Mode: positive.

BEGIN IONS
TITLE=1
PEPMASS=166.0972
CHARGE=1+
59.0611 6 C2H7N2+ (loss of C6H5NO)
68.0501 2
70.0657 3
82.0656 2
83.0608 10 C4H7N2+ (loss of C4H5NO)
84.0448 3
84.0812 2
84.9461 4
85.0765 3
97.0762 3
102.9565 4
107.0606 4
109.0762 9 C6H9N2+ (loss of C2H3NO)
110.0714 2
111.0918 4 C6H11N2+ (loss of C2HNO)
116.9719 4
121.0761 7 C7H9N2+ (loss of CH3NO)
122.0712 6 C6H8N3+ (loss of C2H4O)
123.0917 8 C7H11N2+ (loss of HNCO)
124.0869 100 C6H10N3+ (loss of C2H2O)
125.0709 31 C6H9N2O+ (loss of C2H3N)
125.0821 26
125.0899 8
125.9722 7
126.0662 2
126.0743 2
126.1024 3
138.1024 3
148.0867 7 C8H10N3+ (loss of H2O)
149.0707 34 C8H9N2O+ (loss of NH3)
150.0742 4
150.1024 7
166.0972 46 precursor
END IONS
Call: The ion is C8H12N3O+. Estimated probability 0.99. Elutes at 494 s.

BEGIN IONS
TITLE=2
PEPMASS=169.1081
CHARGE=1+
58.0658 11 C3H8N+ (loss of C4H5N3O)
59.0610 66 C2H7N2+ (loss of C5H6N2O)
60.0451 8 C2H6NO+ (loss of C5H7N3)
60.0563 20
69.0705 8 C5H9+ (loss of C2H4N4O)
70.0657 14 C4H8N+ (loss of C3H5N3O)
72.0813 9 C4H10N+ (loss of C3H3N3O)
83.0496 8 C5H7O+ (loss of C2H6N4)
83.0608 16 C4H7N2+ (loss of C3H6N2O)
84.0560 14 C3H6N3+ (loss of C4H7NO)
85.0764 54 C4H9N2+ (loss of C3H4N2O)
86.0604 10 C4H8NO+ (loss of C3H5N3)
86.0968 8 C5H12N+ (loss of C2HN3O)
89.0713 12 C3H9N2O+ (loss of C4H4N2)
97.0763 13 C5H9N2+ (loss of C2H4N2O)
98.0715 12 C4H8N3+ (loss of C3H5NO)
100.1124 18
109.0762 51 C6H9N2+ (loss of CH4N2O)
110.0714 29 C5H8N3+ (loss of C2H5NO)
110.0795 9
110.0965 9
111.0442 17
111.0554 11 C5H7N2O+ (loss of C2H6N2)
111.0807 15
111.0918 65 C6H11N2+ (loss of CH2N2O)
112.0870 12 C5H10N3+ (loss of C2H3NO)
123.0915 9
124.0869 100 C6H10N3+ (loss of CH3NO)
126.1025 31 C6H12N3+ (loss of HNCO)
127.0865 18 C6H11N2O+ (loss of CH2N2)
127.0977 19 C5H11N4+ (loss of C2H2O)
128.0819 12 C5H10N3O+ (loss of C2H3N)
128.1433 14
152.0816 11 C7H10N3O+ (loss of NH3)
152.1179 16
169.1081 33 precursor
END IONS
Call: The ion is C7H13N4O+. Estimated probability 0.98. Elutes at 496 s.

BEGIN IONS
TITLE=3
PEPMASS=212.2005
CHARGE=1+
55.0549 24 C4H7+ (loss of C9H19NO)
57.0706 8 C4H9+ (loss of C9H17NO)
58.0658 5 C3H8N+ (loss of C10H18O)
60.0451 37 C2H6NO+ (loss of C11H20)
61.0482 3
64.0164 11
69.0704 31 C5H9+ (loss of C8H17NO)
70.0657 4 C4H8N+ (loss of C9H18O)
71.0860 8 C5H11+ (loss of C8H15NO)
72.0813 9 C4H10N+ (loss of C9H16O)
83.0860 54 C6H11+ (loss of C7H15NO)
86.0968 5 C5H12N+ (loss of C8H14O)
88.0761 20 C4H10NO+ (loss of C9H16)
95.0860 3 C7H11+ (loss of C6H15NO)
96.0812 3
97.1015 58 C7H13+ (loss of C6H13NO)
98.0967 6 C6H12N+ (loss of C7H14O)
98.1048 4
100.1124 20 C6H14N+ (loss of C7H12O)
110.0675 2
111.1169 14 C8H15+ (loss of C5H11NO)
125.9637 2
129.0477 2
131.9297 5
143.1542 3
145.0425 3
149.9402 7
153.1635 12 C11H21+ (loss of C2H5NO)
154.1666 3
154.9661 4
169.1698 5
170.1900 74 C11H24N+ (loss of C2H2O)
171.1932 10
172.9772 9
190.9878 6
212.2006 100 precursor
END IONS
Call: The ion is C13H26NO+. Estimated probability 1.00. Elutes at 499 s.

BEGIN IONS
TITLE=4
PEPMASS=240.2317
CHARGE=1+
55.0550 18 C4H7+ (loss of C11H23NO)
57.0706 13 C4H9+ (loss of C11H21NO)
60.0451 31 C2H6NO+ (loss of C13H24)
69.0705 44 C5H9+ (loss of C10H21NO)
70.0737 3
71.0861 9 C5H11+ (loss of C10H19NO)
72.0813 4 C4H10N+ (loss of C11H20O)
83.0860 31 C6H11+ (loss of C9H19NO)
84.0893 2
85.1016 8 C6H13+ (loss of C9H17NO)
90.9770 6
97.1015 27 C7H13+ (loss of C8H17NO)
98.1048 2
100.1123 3 C6H14N+ (loss of C9H16O)
111.1170 23 C8H15+ (loss of C7H15NO)
112.1203 3
115.9793 7
125.1324 8 C9H17+ (loss of C6H13NO)
128.9508 2
130.9665 4
131.9741 18
148.9766 3
149.9845 3
157.9742 2
159.9689 33
175.9846 3
176.9592 7
177.9795 14
181.1950 6 C13H25+ (loss of C2H5NO)
198.2213 43 C13H28N+ (loss of C2H2O)
199.2250 5
200.9953 3
208.8833 4
231.8992 3
236.8776 2
240.2317 100 precursor
END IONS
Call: The ion is C15H30NO+. Estimated probability 0.97. Elutes at 501 s.

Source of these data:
Mass spectrometer: Q Exactive
Run details: run type: blank
Data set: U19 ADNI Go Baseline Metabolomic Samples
